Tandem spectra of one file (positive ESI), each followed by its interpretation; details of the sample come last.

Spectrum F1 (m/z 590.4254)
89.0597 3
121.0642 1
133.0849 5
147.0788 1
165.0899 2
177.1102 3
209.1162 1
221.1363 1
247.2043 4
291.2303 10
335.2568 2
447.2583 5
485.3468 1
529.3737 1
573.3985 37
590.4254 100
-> C31H60NO9+; most likely C31H56O9 as [M+NH4]+. No structure assigned. Class: Phenol ethers. RT = 1.5 min.
Ranked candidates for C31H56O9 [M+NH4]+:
  CCCCCCCCCc1ccc(OCCOCCOCCOCCOCCOCCOCCOCCO)cc1 0.43
  CCCCCCC(C)(C)c1ccc(OCCOCCOCCOCCOCCOCCOCCOCCO)cc1 0.11
  CCCCC(CCCC)c1ccc(OCCOCCOCCOCCOCCOCCOCCOCCO)cc1 0.04
  CCC(C)CCC(CC)c1ccc(OCCOCCOCCOCCOCCOCCOCCOCCO)cc1 0.04
  not listed 0.38
Assigned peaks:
  165.0899 C10H13O2+
  247.2043 C17H27O+
  291.2303 C19H31O2+
  447.2583 C22H39O9+
  573.3985 C31H57O9+ (loss of NH3)
  590.4254 precursor

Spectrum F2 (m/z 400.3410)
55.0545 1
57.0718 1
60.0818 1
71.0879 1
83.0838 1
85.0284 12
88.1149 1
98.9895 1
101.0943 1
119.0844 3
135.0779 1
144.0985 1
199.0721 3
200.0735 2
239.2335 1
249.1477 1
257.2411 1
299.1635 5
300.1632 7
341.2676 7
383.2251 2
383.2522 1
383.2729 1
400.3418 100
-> Level 3: CAR 16:0 | C23H45NO4 | [M+H]+. Branching and the place of the chain on the backbone are not determined. RT = 1.6 min.
Assigned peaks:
  55.0545 C4H7+
  85.0284 C4H5O2+
  341.2676 C20H37O4+ (loss of C3H9N)
  400.3418 precursor

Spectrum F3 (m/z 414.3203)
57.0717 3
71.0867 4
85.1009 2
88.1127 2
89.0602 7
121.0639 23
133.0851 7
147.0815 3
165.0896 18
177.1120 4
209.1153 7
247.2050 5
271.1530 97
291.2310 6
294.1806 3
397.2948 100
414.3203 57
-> Ion formula C23H44NO5+; adduct and structure open. RT = 1.7 min.
Assigned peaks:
  121.0639 C8H9O+
  271.1530 C14H23O5+
  397.2948 C23H41O5+ (loss of NH3)
  414.3203 precursor

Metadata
Source: Homo sapiens
Study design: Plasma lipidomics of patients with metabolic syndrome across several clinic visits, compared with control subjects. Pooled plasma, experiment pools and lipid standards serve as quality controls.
Run details: material: plasma; clinical group: control
Title: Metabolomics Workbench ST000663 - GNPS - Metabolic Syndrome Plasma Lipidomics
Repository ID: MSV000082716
